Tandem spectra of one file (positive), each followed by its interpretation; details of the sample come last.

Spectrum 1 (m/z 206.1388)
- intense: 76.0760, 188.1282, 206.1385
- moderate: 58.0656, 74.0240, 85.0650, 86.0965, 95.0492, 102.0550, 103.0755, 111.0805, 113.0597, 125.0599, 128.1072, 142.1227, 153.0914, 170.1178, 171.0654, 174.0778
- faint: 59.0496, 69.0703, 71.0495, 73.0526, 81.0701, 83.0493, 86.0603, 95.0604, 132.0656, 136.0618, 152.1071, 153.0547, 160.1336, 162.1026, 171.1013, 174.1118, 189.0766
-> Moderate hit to Dexpanthenol, CC(C)(CO)C(O)C(=O)NCCCO; C9H19NO4 as [M+H]+. The formula is firmer than the structure. Belongs to Lipids and lipid-like molecules > Fatty Acyls. RT = 26 s.
Peak formulas, by exact mass: 58.0656 = C3H8N+ | 59.0496 = C3H7O+ | 69.0703 = C5H9+ | 74.0240 = C2H4NO2+ | 76.0760 = C3H10NO+ | 85.0650 = C5H9O+ | 86.0603 = C4H8NO+ | 95.0492 = C6H7O+ | 102.0550 = C4H8NO2+ | 103.0755 = C5H11O2+ | 113.0597 = C6H9O2+ loss of C3H11NO2 | 142.1227 = C8H16NO+ loss of CH2O2 + H2O | 152.1071 = C9H14NO+ loss of 3 H2O | 170.1178 = C9H16NO2+ loss of 2 H2O | 188.1282 = C9H18NO3+ loss of H2O | 206.1385 = C9H20NO4+ precursor

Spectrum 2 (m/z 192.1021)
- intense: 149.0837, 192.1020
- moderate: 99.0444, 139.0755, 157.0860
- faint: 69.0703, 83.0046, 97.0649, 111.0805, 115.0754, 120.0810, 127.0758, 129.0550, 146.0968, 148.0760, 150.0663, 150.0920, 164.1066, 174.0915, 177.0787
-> Ion formula C11H14NO2+; adduct and structure open. Confidence 0.98. RT = 32 s.
Peak formulas, by exact mass: 69.0703 = C5H9+ | 97.0649 = C6H9O+ loss of C5H5NO | 99.0444 = C5H7O2+ loss of C6H7N | 111.0805 = C7H11O+ loss of C4H3NO | 115.0754 = C6H11O2+ loss of C5H3N | 120.0810 = C8H10N+ loss of C3H4O2 | 127.0758 = C7H11O2+ loss of C4H3N | 139.0755 = C8H11O2+ loss of C3H3N | 146.0968 = C10H12N+ loss of CH2O2 | 148.0760 = C9H10NO+ loss of C2H4O | 149.0837 = C9H11NO+• | 164.1066 = C10H14NO+ loss of CO | 174.0915 = C11H12NO+ loss of H2O | 192.1020 = C11H14NO2+ precursor

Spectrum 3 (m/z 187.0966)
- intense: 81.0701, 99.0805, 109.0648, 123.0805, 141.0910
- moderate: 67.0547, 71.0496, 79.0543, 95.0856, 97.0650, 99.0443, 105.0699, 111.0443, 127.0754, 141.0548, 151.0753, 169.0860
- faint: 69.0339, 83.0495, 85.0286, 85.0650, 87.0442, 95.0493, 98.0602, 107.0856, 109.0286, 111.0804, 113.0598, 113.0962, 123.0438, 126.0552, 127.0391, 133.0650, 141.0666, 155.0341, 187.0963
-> Likely formula C9H14O4 ([M+H]+, ion C9H15O4+). Confidence 0.95. RT = 34 s.
Peak formulas, by exact mass: 67.0547 = C5H7+ | 71.0496 = C4H7O+ | 79.0543 = C6H7+ | 81.0701 = C6H9+ | 95.0493 = C6H7O+ loss of C3H8O3 | 95.0856 = C7H11+ loss of C2H4O4 | 97.0650 = C6H9O+ loss of C3H6O3 | 99.0443 = C5H7O2+ loss of C4H8O2 | 99.0805 = C6H11O+ loss of C3H4O3 | 105.0699 = C8H9+ loss of CH6O4 | 109.0648 = C7H9O+ loss of C2H6O3 | 111.0443 = C6H7O2+ loss of C3H8O2 | 127.0391 = C6H7O3+ loss of C3H8O | 127.0754 = C7H11O2+ loss of C2H4O2 | 141.0548 = C7H9O3+ loss of C2H6O | 141.0910 = C8H13O2+ loss of CH2O2 | 151.0753 = C9H11O2+ loss of 2 H2O | 169.0860 = C9H13O3+ loss of H2O | 187.0963 = C9H15O4+ precursor

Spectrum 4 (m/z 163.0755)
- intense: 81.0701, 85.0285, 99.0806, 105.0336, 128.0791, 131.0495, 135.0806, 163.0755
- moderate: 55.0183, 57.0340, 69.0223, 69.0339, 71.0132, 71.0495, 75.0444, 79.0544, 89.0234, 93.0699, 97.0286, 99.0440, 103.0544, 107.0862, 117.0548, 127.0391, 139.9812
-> Ion formula C10H11O2+; adduct and structure open. Confidence 1.00. RT = 34 s.
Peak formulas, by exact mass: 55.0183 = C3H3O+ | 57.0340 = C3H5O+ | 69.0339 = C4H5O+ loss of C6H6O | 71.0132 = C3H3O2+ loss of C7H8 | 71.0495 = C4H7O+ loss of C6H4O | 75.0444 = C3H7O2+ loss of C7H4 | 79.0544 = C6H7+ loss of C4H4O2 | 81.0701 = C6H9+ loss of C4H2O2 | 85.0285 = C4H5O2+ loss of C6H6 | 93.0699 = C7H9+ loss of C3H2O2 | 97.0286 = C5H5O2+ loss of C5H6 | 99.0440 = C5H7O2+ loss of C5H4 | 103.0544 = C8H7+ loss of C2H4O2 | 105.0336 = C7H5O+ loss of C3H6O | 107.0862 = C8H11+ loss of C2O2 | 131.0495 = C9H7O+ loss of CH4O | 135.0806 = C9H11O+ loss of CO | 163.0755 = C10H11O2+ precursor

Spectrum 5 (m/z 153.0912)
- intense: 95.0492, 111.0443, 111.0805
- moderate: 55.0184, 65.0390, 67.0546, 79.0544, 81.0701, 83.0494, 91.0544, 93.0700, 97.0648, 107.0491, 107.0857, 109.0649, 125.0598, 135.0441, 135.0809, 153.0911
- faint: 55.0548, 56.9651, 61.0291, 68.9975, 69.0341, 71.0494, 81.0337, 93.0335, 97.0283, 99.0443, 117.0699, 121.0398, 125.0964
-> Ion formula C9H13O2+; adduct and structure open. Confidence 1.00. RT = 27 s.
Peak formulas, by exact mass: 55.0184 = C3H3O+ loss of C6H10O | 65.0390 = C5H5+ loss of C4H8O2 | 67.0546 = C5H7+ loss of C4H6O2 | 68.9975 = C3HO2+ loss of C6H12 | 79.0544 = C6H7+ loss of C3H6O2 | 81.0701 = C6H9+ loss of C3H4O2 | 83.0494 = C5H7O+ loss of C4H6O | 91.0544 = C7H7+ loss of C2H6O2 | 93.0335 = C6H5O+ loss of C3H8O | 93.0700 = C7H9+ loss of C2H4O2 | 95.0492 = C6H7O+ loss of C3H6O | 97.0648 = C6H9O+ loss of C3H4O | 107.0491 = C7H7O+ loss of C2H6O | 107.0857 = C8H11+ loss of CH2O2 | 109.0649 = C7H9O+ loss of C2H4O | 111.0443 = C6H7O2+ loss of C3H6 | 111.0805 = C7H11O+ loss of C2H2O | 125.0598 = C7H9O2+ loss of C2H4 | 135.0809 = C9H11O+ loss of H2O | 153.0911 = C9H13O2+ precursor

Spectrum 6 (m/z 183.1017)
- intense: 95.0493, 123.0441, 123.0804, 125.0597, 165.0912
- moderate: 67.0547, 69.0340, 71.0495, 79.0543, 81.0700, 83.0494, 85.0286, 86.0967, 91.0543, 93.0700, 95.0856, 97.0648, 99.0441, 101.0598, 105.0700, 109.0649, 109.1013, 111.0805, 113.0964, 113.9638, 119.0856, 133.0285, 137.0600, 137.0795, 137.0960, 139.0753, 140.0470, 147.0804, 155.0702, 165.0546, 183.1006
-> Level 4: C10H15O3+. RT = 27 s.
Peak formulas, by exact mass: 67.0547 = C5H7+ | 69.0340 = C4H5O+ | 71.0495 = C4H7O+ | 79.0543 = C6H7+ | 81.0700 = C6H9+ | 83.0494 = C5H7O+ | 85.0286 = C4H5O2+ loss of C6H10O | 91.0543 = C7H7+ loss of C3H8O3 | 93.0700 = C7H9+ loss of C3H6O3 | 95.0493 = C6H7O+ loss of C4H8O2 | 95.0856 = C7H11+ loss of C3H4O3 | 97.0648 = C6H9O+ loss of C4H6O2 | 99.0441 = C5H7O2+ loss of C5H8O | 101.0598 = C5H9O2+ loss of C5H6O | 105.0700 = C8H9+ loss of C2H6O3 | 109.0649 = C7H9O+ loss of C3H6O2 | 109.1013 = C8H13+ loss of C2H2O3 | 111.0805 = C7H11O+ loss of C3H4O2 | 113.0964 = C7H13O+ loss of C3H2O2 | 119.0856 = C9H11+ loss of CH2O2 + H2O | 123.0441 = C7H7O2+ loss of C3H8O | 125.0597 = C7H9O2+ loss of C3H6O | 137.0600 = C8H9O2+ loss of C2H6O | 137.0960 = C9H13O+ loss of CH2O2 | 139.0753 = C8H11O2+ loss of C2H4O | 140.0470 = C7H8O3+• | 147.0804 = C10H11O+ loss of 2 H2O | 155.0702 = C8H11O3+ loss of C2H4 | 165.0912 = C10H13O2+ loss of H2O | 183.1006 = C10H15O3+ precursor

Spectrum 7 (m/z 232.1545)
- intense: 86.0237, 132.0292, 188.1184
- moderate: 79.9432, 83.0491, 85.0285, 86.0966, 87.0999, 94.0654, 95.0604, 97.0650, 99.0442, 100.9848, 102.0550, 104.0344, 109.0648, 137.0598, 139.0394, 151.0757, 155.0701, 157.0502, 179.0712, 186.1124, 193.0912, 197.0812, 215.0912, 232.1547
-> Ion formula C11H22NO4+; adduct and structure open. Confidence 0.94. RT = 34 s.
Peak formulas, by exact mass: 83.0491 = C5H7O+ | 85.0285 = C4H5O2+ | 86.0237 = C3H4NO2+ | 86.0966 = C5H12N+ | 94.0654 = C6H8N+ | 97.0650 = C6H9O+ | 99.0442 = C5H7O2+ | 102.0550 = C4H8NO2+ | 104.0344 = C3H6NO3+ | 109.0648 = C7H9O+ | 132.0292 = C4H6NO4+ | 137.0598 = C8H9O2+ loss of C3H13NO2 | 151.0757 = C9H11O2+ loss of C2H11NO2 | 155.0701 = C8H11O3+ loss of C3H11NO | 186.1124 = C9H16NO3+ loss of C2H6O | 232.1547 = C11H22NO4+ precursor

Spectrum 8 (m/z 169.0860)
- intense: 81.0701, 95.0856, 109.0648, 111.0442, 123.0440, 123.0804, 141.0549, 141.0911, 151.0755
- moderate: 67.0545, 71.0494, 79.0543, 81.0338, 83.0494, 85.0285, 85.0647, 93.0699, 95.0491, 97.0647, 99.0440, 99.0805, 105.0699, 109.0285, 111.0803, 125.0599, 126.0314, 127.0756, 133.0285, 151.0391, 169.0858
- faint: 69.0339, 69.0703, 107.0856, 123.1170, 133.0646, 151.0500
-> Ion formula C9H13O3+; adduct and structure open. Confidence 1.00. RT = 33 s.
Peak formulas, by exact mass: 67.0545 = C5H7+ | 69.0339 = C4H5O+ | 69.0703 = C5H9+ | 71.0494 = C4H7O+ loss of C5H6O2 | 79.0543 = C6H7+ loss of C3H6O3 | 81.0338 = C5H5O+ loss of C4H8O2 | 81.0701 = C6H9+ loss of C3H4O3 | 83.0494 = C5H7O+ loss of C4H6O2 | 85.0285 = C4H5O2+ loss of C5H8O | 85.0647 = C5H9O+ loss of C4H4O2 | 93.0699 = C7H9+ loss of C2H4O3 | 95.0491 = C6H7O+ loss of C3H6O2 | 95.0856 = C7H11+ loss of C2H2O3 | 97.0647 = C6H9O+ loss of C3H4O2 | 99.0440 = C5H7O2+ loss of C4H6O | 99.0805 = C6H11O+ loss of C3H2O2 | 105.0699 = C8H9+ loss of CH2O2 + H2O | 107.0856 = C8H11+ loss of CH2O3 | 109.0285 = C6H5O2+ loss of C3H8O | 109.0648 = C7H9O+ loss of C2H4O2 | 111.0442 = C6H7O2+ loss of C3H6O | 111.0803 = C7H11O+ loss of C2H2O2 | 123.0440 = C7H7O2+ loss of C2H6O | 125.0599 = C7H9O2+ loss of C2H4O | 127.0756 = C7H11O2+ loss of C2H2O | 133.0646 = C9H9O+ loss of 2 H2O | 141.0549 = C7H9O3+ loss of C2H4 | 141.0911 = C8H13O2+ loss of CO | 151.0755 = C9H11O2+ loss of H2O | 169.0858 = C9H13O3+ precursor

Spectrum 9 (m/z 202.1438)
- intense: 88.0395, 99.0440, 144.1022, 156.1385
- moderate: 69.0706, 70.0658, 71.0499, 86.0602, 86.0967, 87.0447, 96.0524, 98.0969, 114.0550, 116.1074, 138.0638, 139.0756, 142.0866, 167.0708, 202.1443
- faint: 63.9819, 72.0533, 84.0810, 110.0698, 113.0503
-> Likely formula C10H19NO3 ([M+H]+, ion C10H20NO3+). Class: Carboxylic acids and derivatives. Confidence 0.97. RT = 28 s.
Peak formulas, by exact mass: 69.0706 = C5H9+ | 70.0658 = C4H8N+ | 71.0499 = C4H7O+ | 84.0810 = C5H10N+ | 86.0602 = C4H8NO+ | 86.0967 = C5H12N+ | 87.0447 = C4H7O2+ | 88.0395 = C3H6NO2+ | 98.0969 = C6H12N+ | 99.0440 = C5H7O2+ | 114.0550 = C5H8NO2+ loss of C5H12O | 116.1074 = C6H14NO+ loss of C4H6O2 | 139.0756 = C8H11O2+ loss of C2H9NO | 142.0866 = C7H12NO2+ loss of C3H8O | 144.1022 = C7H14NO2+ loss of C3H6O | 156.1385 = C9H18NO+ loss of CH2O2 | 202.1443 = C10H20NO3+ precursor
Ranked candidates for C10H19NO3 [M+H]+: CC(=O)CCNC(CC(C)C)C(=O)O (in silico): 0.22 | something else: 0.78

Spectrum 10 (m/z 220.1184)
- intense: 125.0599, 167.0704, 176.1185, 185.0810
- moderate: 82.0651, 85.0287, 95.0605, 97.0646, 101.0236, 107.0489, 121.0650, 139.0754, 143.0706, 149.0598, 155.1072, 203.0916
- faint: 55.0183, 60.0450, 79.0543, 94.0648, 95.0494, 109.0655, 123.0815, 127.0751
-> Likely formula C9H14O5 ([M+NH4]+, ion C9H18NO5+). Confidence 0.99. RT = 37 s.
Peak formulas, by exact mass: 55.0183 = C3H3O+ | 79.0543 = C6H7+ | 85.0287 = C4H5O2+ | 95.0494 = C6H7O+ | 101.0236 = C4H5O3+ | 107.0489 = C7H7O+ | 109.0655 = C7H9O+ | 121.0650 = C8H9O+ loss of CH9NO4 | 125.0599 = C7H9O2+ loss of C2H9NO3 | 127.0751 = C7H11O2+ loss of C2H7NO3 | 139.0754 = C8H11O2+ loss of CH7NO3 | 143.0706 = C7H11O3+ loss of C2H7NO2 | 149.0598 = C9H9O2+ loss of H9NO3 | 167.0704 = C9H11O3+ loss of 2 H2O + NH3 | 185.0810 = C9H13O4+ loss of H2O + NH3 | 203.0916 = C9H15O5+ loss of NH3
Ranked candidates for C9H14O5 [M+NH4]+: O=C(O)CCC1CCC(CC(=O)O)O1 (in silico): 0.12 | something else: 0.88

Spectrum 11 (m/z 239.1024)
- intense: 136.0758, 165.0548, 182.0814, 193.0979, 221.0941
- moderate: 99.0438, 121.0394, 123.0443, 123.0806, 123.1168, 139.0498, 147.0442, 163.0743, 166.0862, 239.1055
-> Gly-Tyr, C11H14N2O4, [M+H]+, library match (level 2). SMILES NCC(O)=NC(Cc1ccc(O)cc1)C(=O)O. (Organic acids and derivatives / Carboxylic acids and derivatives). RT = 27 s.
Peak formulas, by exact mass: 123.0443 = C7H7O2+ | 136.0758 = C8H10NO+ tyrosine immonium | 147.0442 = C9H7O2+ loss of C2H8N2O2 | 165.0548 = C9H9O3+ (*C(Cc1ccc(O)cc1)C(=O)O) | 182.0814 = C9H12NO3+ loss of C2H3NO | 193.0979 = C10H13N2O2+ loss of CH2O2 | 239.1055 = C11H15N2O4+ precursor

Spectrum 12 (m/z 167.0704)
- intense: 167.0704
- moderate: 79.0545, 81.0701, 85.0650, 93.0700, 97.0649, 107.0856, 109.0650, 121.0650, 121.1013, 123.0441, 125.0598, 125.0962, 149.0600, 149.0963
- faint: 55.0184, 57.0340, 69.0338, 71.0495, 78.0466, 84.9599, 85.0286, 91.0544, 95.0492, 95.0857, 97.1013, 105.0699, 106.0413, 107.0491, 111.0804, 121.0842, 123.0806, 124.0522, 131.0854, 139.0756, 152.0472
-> Ion formula C9H11O3+; adduct and structure open. Confidence 1.00. RT = 37 s.
Peak formulas, by exact mass: 55.0184 = C3H3O+ | 57.0340 = C3H5O+ | 69.0338 = C4H5O+ loss of C5H6O2 | 71.0495 = C4H7O+ loss of C5H4O2 | 78.0466 = C6H6+• | 79.0545 = C6H7+ loss of C3H4O3 | 81.0701 = C6H9+ loss of C3H2O3 | 85.0286 = C4H5O2+ loss of C5H6O | 85.0650 = C5H9O+ loss of C4H2O2 | 91.0544 = C7H7+ loss of C2H4O3 | 93.0700 = C7H9+ loss of C2H2O3 | 95.0492 = C6H7O+ loss of C3H4O2 | 95.0857 = C7H11+ loss of C2O3 | 97.0649 = C6H9O+ loss of C3H2O2 | 105.0699 = C8H9+ loss of CH2O3 | 106.0413 = C7H6O+• | 107.0491 = C7H7O+ loss of C2H4O2 | 109.0650 = C7H9O+ loss of C2H2O2 | 111.0804 = C7H11O+ loss of C2O2 | 121.0650 = C8H9O+ loss of CH2O2 | 123.0441 = C7H7O2+ loss of C2H4O | 124.0522 = C7H8O2+• | 125.0598 = C7H9O2+ loss of C2H2O | 139.0756 = C8H11O2+ loss of CO | 149.0600 = C9H9O2+ loss of H2O | 152.0472 = C8H8O3+• | 167.0704 = C9H11O3+ precursor

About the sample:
Sample origin: Homo sapiens
Instrument: Q Exactive
Material: skin swab
Title: Pharm vs Control Skin study
